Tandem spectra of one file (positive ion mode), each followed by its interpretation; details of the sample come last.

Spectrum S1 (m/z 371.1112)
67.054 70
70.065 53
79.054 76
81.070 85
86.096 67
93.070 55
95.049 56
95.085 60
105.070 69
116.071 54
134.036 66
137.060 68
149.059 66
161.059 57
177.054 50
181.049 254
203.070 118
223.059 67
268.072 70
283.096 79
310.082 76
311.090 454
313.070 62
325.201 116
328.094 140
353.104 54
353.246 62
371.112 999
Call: C20H19O7+ fits the precursor and fragments; [M+H]+ of C20H18O7. Structure not assigned. Retention 4.8 min.
Peak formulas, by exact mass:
- 67.054: C5H7+
- 79.054: C6H7+
- 81.070: C6H9+
- 93.070: C7H9+
- 95.049: C6H7O+
- 95.085: C7H11+
- 105.070: C8H9+
- 134.036: C8H6O2+•
- 137.060: C8H9O2+
- 149.059: C9H9O2+
- 161.059: C10H9O2+
- 177.054: C10H9O3+
- 181.049: C9H9O4+
- 203.070: C12H11O3+
- 223.059: C11H11O5+
- 268.072: C16H12O4+•
- 283.096: C17H15O4+ (C3H4O3 lost)
- 310.082: C18H14O5+•
- 311.090: C18H15O5+ (C2H4O2 lost)
- 313.070: C17H13O6+ (C3H6O lost)
- 328.094: C18H16O6+•
- 371.112: precursor

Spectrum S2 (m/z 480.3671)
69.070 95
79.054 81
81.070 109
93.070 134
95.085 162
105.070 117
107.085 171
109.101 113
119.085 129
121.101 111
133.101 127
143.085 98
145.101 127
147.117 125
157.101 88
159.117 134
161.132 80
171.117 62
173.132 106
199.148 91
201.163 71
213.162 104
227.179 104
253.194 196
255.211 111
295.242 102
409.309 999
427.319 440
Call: Composition C28H50NO5+; not identified further. Likely class: Steroids and steroid derivatives. Retention 6.9 min.
Peak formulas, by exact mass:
- 69.070: C5H9+
- 79.054: C6H7+
- 81.070: C6H9+
- 93.070: C7H9+
- 95.085: C7H11+
- 105.070: C8H9+
- 107.085: C8H11+
- 109.101: C8H13+
- 119.085: C9H11+
- 121.101: C9H13+
- 133.101: C10H13+
- 143.085: C11H11+
- 145.101: C11H13+
- 147.117: C11H15+
- 157.101: C12H13+
- 159.117: C12H15+
- 161.132: C12H17+
- 171.117: C13H15+
- 173.132: C13H17+
- 199.148: C15H19+
- 201.163: C15H21+
- 227.179: C17H23+
- 253.194: C19H25+
- 255.211: C19H27+
- 409.309: C28H41O2+ (H9NO3 lost)
- 427.319: C28H43O3+ (2 H2O + NH3 lost)

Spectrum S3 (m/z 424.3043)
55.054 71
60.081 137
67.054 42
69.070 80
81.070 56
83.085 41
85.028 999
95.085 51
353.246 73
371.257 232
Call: CAR 17:3;O, C24H41NO5, [M+H]+; acylcarnitine by its class-specific fragments. Only the carbons, unsaturation and extra oxygens of the chain are known. Retention 6.8 min.
Peak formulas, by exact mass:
- 55.054: C4H7+
- 60.081: C3H10N+
- 67.054: C5H7+
- 69.070: C5H9+
- 81.070: C6H9+
- 83.085: C6H11+
- 85.028: C4H5O2+
- 95.085: C7H11+
- 353.246: C24H33O2+ (H9NO3 lost)
- 371.257: C24H35O3+ (2 H2O + NH3 lost)

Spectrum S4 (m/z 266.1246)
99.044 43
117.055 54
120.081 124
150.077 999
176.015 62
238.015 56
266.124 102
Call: C11H16N5O3+; most likely C11H15N5O3 as [M+H]+. No structure assigned. Retention 1.6 min.
Peak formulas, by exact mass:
- 99.044: C5H7O2+
- 117.055: C5H9O3+
- 120.081: C8H10N+
- 150.077: C6H8N5+
- 266.124: precursor
Structure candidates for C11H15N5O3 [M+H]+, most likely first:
- N6-Methyl-deoxyadenosine, CNc1ncnc2c1ncn2C1CC(O)C(CO)O1 (0.18)
- none of these (0.82)

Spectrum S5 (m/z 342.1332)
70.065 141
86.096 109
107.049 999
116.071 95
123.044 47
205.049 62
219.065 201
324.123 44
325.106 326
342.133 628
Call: Tentative composition C19H20NO5+. Retention 4.2 min.
Peak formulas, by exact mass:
- 70.065: C4H8N+
- 86.096: C5H12N+
- 107.049: C7H7O+
- 116.071: C5H10NO2+
- 123.044: C7H7O2+
- 205.049: C11H9O4+
- 219.065: C12H11O4+
- 324.123: C19H18NO4+ (H2O lost)
- 325.106: C19H17O5+ (NH3 lost)
- 342.133: precursor

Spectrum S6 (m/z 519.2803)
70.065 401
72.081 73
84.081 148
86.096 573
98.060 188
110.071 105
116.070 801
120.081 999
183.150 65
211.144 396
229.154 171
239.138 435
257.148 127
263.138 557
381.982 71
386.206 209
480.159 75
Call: C26H39N4O7+; most likely C26H38N4O7 as [M+H]+. No structure assigned. Likely class: Carboxylic acids and derivatives. Retention 4.3 min.
Peak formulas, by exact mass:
- 70.065: C4H8N+
- 72.081: C4H10N+
- 84.081: C5H10N+
- 86.096: C5H12N+
- 98.060: C5H8NO+
- 110.071: C5H8N3+
- 116.070: C5H10NO2+
- 120.081: C8H10N+
- 211.144: C11H19N2O2+
- 229.154: C11H21N2O3+
- 239.138: C12H19N2O3+
- 257.148: C12H21N2O4+
- 263.138: C14H19N2O3+
- 386.206: C21H28N3O4+

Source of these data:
Species: Mus musculus
Acquired on: Q Exactive
Study design: Mice with a knockout of the bile acid conjugating enzyme BAAT (Baat) were compared with heterozygous and wild type littermates. Tissues, serum and longitudinal feces were profiled by untargeted LC-MS/MS to study bile acid conjugation and metabolome changes, including an antibiotic experiment.
Preparation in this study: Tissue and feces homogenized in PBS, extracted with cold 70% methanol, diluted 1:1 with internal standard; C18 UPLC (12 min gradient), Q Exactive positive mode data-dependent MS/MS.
This injection: material: feces; genotype: wild type; extract: 70% methanol
Data set: BAAT knockout mouse metabolome
